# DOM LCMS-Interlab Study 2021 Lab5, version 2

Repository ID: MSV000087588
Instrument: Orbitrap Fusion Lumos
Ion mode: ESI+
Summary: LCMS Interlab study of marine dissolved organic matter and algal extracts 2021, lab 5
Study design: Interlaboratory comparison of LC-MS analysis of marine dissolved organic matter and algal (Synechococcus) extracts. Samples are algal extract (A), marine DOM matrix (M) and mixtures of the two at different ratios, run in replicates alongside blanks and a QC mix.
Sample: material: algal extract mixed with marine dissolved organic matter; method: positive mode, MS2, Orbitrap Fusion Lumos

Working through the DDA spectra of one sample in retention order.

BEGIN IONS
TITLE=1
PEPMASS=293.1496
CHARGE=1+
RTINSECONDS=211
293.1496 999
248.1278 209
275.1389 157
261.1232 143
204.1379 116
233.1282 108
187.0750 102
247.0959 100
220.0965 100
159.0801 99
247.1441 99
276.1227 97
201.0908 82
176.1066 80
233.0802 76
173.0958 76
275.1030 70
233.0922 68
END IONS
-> Composition C15H21N2O4+; not identified further. (p = 0.91).
Peak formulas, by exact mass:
- 159.0801 C11H11O+
- 173.0958 C12H13O+
- 176.1066 C11H14NO+
- 187.0750 C12H11O2+
- 201.0908 C13H13O2+ (C2H8N2O2 lost)
- 204.1379 C13H18NO+ (C2H3NO3 lost)
- 220.0965 C12H14NO3+ (C3H7NO lost)
- 233.0802 C13H13O4+ (C2H8N2 lost)
- 233.0922 C12H13N2O3+ (C3H8O lost)
- 233.1282 C13H17N2O2+ (C2H4O2 lost)
- 247.0959 C14H15O4+ (CH6N2 lost)
- 247.1441 C14H19N2O2+ (CH2O2 lost)
- 248.1278 C14H18NO3+ (CH3NO lost)
- 261.1232 C14H17N2O3+ (CH4O lost)
- 275.1389 C15H19N2O3+ (H2O lost)
- 276.1227 C15H18NO4+ (NH3 lost)
- 293.1496 C15H21N2O4+ precursor

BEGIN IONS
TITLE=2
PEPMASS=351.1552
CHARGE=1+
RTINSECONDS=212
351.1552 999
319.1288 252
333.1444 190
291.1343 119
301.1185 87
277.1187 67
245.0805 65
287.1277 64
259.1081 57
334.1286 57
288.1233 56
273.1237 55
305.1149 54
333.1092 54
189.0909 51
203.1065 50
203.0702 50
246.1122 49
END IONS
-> Composition C17H23N2O6+; not identified further. (p = 1.00).
Peak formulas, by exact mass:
- 189.0909 C12H13O2+
- 203.0702 C12H11O3+
- 203.1065 C13H15O2+
- 245.0805 C14H13O4+
- 246.1122 C14H16NO3+
- 259.1081 C14H15N2O3+ (C3H8O3 lost)
- 273.1237 C15H17N2O3+ (C2H6O3 lost)
- 277.1187 C14H17N2O4+ (C3H6O2 lost)
- 288.1233 C16H18NO4+ (CH5NO2 lost)
- 291.1343 C15H19N2O4+ (C2H4O2 lost)
- 301.1185 C16H17N2O4+ (CH6O2 lost)
- 319.1288 C16H19N2O5+ (CH4O lost)
- 333.1444 C17H21N2O5+ (H2O lost)
- 334.1286 C17H20NO6+ (NH3 lost)
- 351.1552 C17H23N2O6+ precursor

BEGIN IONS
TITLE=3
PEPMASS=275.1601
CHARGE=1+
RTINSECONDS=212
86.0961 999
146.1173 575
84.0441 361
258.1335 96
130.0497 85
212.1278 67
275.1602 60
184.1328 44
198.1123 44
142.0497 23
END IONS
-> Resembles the [M+H]+ spectrum of gamma-Glutamylleucine (CC(C)CC(N=C(O)CCC(N)C(=O)O)C(=O)O, m/z 261.1445); the precursor differs by +CH2. Ion C12H23N2O5+, neutral C12H22N2O5. Probably one more CH2 (methylated form or homolog); the site is not known.
Peak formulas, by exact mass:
- 84.0441 C4H6NO+
- 86.0961 C5H12N+
- 130.0497 C5H8NO3+
- 142.0497 C6H8NO3+
- 146.1173 C7H16NO2+
- 184.1328 C10H18NO2+ (C2H5NO3 lost)
- 198.1123 C10H16NO3+ (C2H7NO2 lost)
- 212.1278 C11H18NO3+ (CH5NO2 lost)
- 258.1335 C12H20NO5+ (NH3 lost)
- 275.1602 C12H23N2O5+ precursor

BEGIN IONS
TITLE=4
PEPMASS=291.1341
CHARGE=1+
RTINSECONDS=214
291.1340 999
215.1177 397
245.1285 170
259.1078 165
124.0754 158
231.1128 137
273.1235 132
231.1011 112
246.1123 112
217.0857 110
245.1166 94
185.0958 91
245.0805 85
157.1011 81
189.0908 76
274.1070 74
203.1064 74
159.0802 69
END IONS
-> Composition C15H19N2O4+; not identified further. (p = 0.99).
Peak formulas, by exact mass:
- 124.0754 C7H10NO+
- 157.1011 C12H13+
- 159.0802 C11H11O+
- 185.0958 C13H13O+
- 189.0908 C12H13O2+
- 203.1064 C13H15O2+ (C2H4N2O2 lost)
- 215.1177 C13H15N2O+ (C2H4O3 lost)
- 217.0857 C13H13O3+ (C2H6N2O lost)
- 231.1011 C14H15O3+ (CH4N2O lost)
- 231.1128 C13H15N2O2+ (C2H4O2 lost)
- 245.0805 C14H13O4+ (CH6N2 lost)
- 245.1285 C14H17N2O2+ (CH2O2 lost)
- 246.1123 C14H16NO3+ (CH3NO lost)
- 259.1078 C14H15N2O3+ (CH4O lost)
- 273.1235 C15H17N2O3+ (H2O lost)
- 274.1070 C15H16NO4+ (NH3 lost)
- 291.1340 C15H19N2O4+ precursor

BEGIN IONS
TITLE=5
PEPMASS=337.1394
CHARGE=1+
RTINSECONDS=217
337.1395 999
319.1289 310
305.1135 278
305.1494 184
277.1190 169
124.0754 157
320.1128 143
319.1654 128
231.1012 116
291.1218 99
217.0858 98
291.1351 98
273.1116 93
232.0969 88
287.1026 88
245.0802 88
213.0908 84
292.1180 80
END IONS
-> Composition C16H21N2O6+; not identified further. (p = 0.95).
Peak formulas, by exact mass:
- 124.0754 C7H10NO+
- 213.0908 C14H13O2+
- 217.0858 C13H13O3+
- 231.1012 C14H15O3+
- 232.0969 C13H14NO3+
- 245.0802 C14H13O4+ (C2H8N2O2 lost)
- 287.1026 C15H15N2O4+ (CH6O2 lost)
- 292.1180 C15H18NO5+ (CH3NO lost)
- 305.1135 C15H17N2O5+ (CH4O lost)
- 319.1289 C16H19N2O5+ (H2O lost)
- 320.1128 C16H18NO6+ (NH3 lost)
- 337.1395 C16H21N2O6+ precursor

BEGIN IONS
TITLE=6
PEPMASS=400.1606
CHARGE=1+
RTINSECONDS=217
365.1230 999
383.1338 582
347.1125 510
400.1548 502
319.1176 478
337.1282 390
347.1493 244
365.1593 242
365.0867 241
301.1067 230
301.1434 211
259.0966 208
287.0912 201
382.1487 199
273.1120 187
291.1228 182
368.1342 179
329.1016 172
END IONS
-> Unknown.

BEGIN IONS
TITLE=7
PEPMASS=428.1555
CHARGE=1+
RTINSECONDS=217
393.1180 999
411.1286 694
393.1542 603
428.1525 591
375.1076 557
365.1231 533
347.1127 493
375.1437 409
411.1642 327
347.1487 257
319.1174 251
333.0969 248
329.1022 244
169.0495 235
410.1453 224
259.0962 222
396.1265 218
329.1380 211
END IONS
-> Composition C19H26NO10+; not identified further. (p = 0.98).
Peak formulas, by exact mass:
- 169.0495 C8H9O4+
- 259.0962 C15H15O4+
- 319.1174 C17H19O6+
- 329.1022 C18H17O6+ (CH9NO4 lost)
- 333.0969 C17H17O7+ (C2H9NO3 lost)
- 347.1127 C18H19O7+ (CH7NO3 lost)
- 365.1231 C18H21O8+ (CH5NO2 lost)
- 375.1076 C19H19O8+ (2 H2O + NH3 lost)
- 393.1180 C19H21O9+ (H2O + NH3 lost)
- 411.1286 C19H23O10+ (NH3 lost)
- 428.1525 C19H26NO10+ precursor

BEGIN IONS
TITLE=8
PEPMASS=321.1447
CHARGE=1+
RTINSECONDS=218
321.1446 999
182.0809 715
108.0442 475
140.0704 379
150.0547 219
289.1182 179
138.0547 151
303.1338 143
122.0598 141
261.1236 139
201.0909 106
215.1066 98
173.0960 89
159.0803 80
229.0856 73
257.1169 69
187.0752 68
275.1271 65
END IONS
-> Composition C16H21N2O5+; not identified further. (p = 0.97).
Peak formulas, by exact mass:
- 108.0442 C6H6NO+
- 122.0598 C7H8NO+
- 138.0547 C7H8NO2+
- 140.0704 C7H10NO2+
- 150.0547 C8H8NO2+
- 159.0803 C11H11O+
- 173.0960 C12H13O+
- 182.0809 C9H12NO3+
- 187.0752 C12H11O2+
- 201.0909 C13H13O2+
- 215.1066 C14H15O2+
- 229.0856 C14H13O3+ (C2H8N2O2 lost)
- 261.1236 C14H17N2O3+ (C2H4O2 lost)
- 289.1182 C15H17N2O4+ (CH4O lost)
- 303.1338 C16H19N2O4+ (H2O lost)
- 321.1446 C16H21N2O5+ precursor

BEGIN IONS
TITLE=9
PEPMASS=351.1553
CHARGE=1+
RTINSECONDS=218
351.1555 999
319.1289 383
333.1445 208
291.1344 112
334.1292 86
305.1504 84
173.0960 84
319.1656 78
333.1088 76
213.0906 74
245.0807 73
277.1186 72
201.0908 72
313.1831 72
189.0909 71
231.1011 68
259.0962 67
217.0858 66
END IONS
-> Composition C17H23N2O6+; not identified further. (p = 1.00).
Peak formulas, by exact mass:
- 173.0960 C12H13O+
- 189.0909 C12H13O2+
- 201.0908 C13H13O2+
- 213.0906 C14H13O2+
- 217.0858 C13H13O3+
- 231.1011 C14H15O3+
- 245.0807 C14H13O4+
- 259.0962 C15H15O4+ (C2H8N2O2 lost)
- 277.1186 C14H17N2O4+ (C3H6O2 lost)
- 291.1344 C15H19N2O4+ (C2H4O2 lost)
- 319.1289 C16H19N2O5+ (CH4O lost)
- 333.1445 C17H21N2O5+ (H2O lost)
- 351.1555 C17H23N2O6+ precursor

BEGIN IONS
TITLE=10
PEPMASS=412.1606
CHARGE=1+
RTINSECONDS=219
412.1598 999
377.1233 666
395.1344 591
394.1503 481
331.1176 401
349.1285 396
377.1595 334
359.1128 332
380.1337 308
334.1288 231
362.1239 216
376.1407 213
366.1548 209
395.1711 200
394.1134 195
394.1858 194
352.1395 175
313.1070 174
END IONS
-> Composition C19H26NO9+; not identified further. (p = 0.98).
Peak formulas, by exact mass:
- 313.1070 C18H17O5+ (CH9NO4 lost)
- 331.1176 C18H19O6+ (CH7NO3 lost)
- 334.1288 C17H20NO6+ (C2H6O3 lost)
- 349.1285 C18H21O7+ (CH5NO2 lost)
- 352.1395 C17H22NO7+ (C2H4O2 lost)
- 359.1128 C19H19O7+ (2 H2O + NH3 lost)
- 362.1239 C18H20NO7+ (CH6O2 lost)
- 366.1548 C18H24NO7+ (CH2O2 lost)
- 377.1233 C19H21O8+ (H2O + NH3 lost)
- 380.1337 C18H22NO8+ (CH4O lost)
- 412.1598 C19H26NO9+ precursor

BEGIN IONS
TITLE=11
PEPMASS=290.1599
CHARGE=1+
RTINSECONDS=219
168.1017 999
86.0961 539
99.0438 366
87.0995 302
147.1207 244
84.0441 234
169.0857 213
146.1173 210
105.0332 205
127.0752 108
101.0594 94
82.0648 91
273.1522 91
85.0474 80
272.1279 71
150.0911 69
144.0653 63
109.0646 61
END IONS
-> Composition C13H24NO6+; not identified further. (p = 0.91).
Peak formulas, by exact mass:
- 82.0648 C5H8N+
- 84.0441 C4H6NO+
- 86.0961 C5H12N+
- 99.0438 C5H7O2+
- 101.0594 C5H9O2+
- 105.0332 C7H5O+
- 109.0646 C7H9O+
- 127.0752 C7H11O2+
- 144.0653 C6H10NO3+
- 146.1173 C7H16NO2+
- 150.0911 C9H12NO+
- 168.1017 C9H14NO2+
- 169.0857 C9H13O3+

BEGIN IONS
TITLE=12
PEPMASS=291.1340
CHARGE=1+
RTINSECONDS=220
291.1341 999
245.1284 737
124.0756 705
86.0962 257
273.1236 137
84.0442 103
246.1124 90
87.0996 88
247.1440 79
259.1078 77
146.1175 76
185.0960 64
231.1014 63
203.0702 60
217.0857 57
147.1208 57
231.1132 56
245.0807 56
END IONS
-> Composition C15H19N2O4+; not identified further. Possibly formed in the source. (p = 0.97).
Peak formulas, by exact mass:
- 84.0442 C4H6NO+
- 86.0962 C5H12N+
- 124.0756 C7H10NO+
- 185.0960 C13H13O+
- 203.0702 C12H11O3+ (C3H8N2O lost)
- 217.0857 C13H13O3+ (C2H6N2O lost)
- 231.1014 C14H15O3+ (CH4N2O lost)
- 231.1132 C13H15N2O2+ (C2H4O2 lost)
- 245.0807 C14H13O4+ (CH6N2 lost)
- 245.1284 C14H17N2O2+ (CH2O2 lost)
- 246.1124 C14H16NO3+ (CH3NO lost)
- 247.1440 C14H19N2O2+ (CO2 lost)
- 259.1078 C14H15N2O3+ (CH4O lost)
- 273.1236 C15H17N2O3+ (H2O lost)
- 291.1341 C15H19N2O4+ precursor
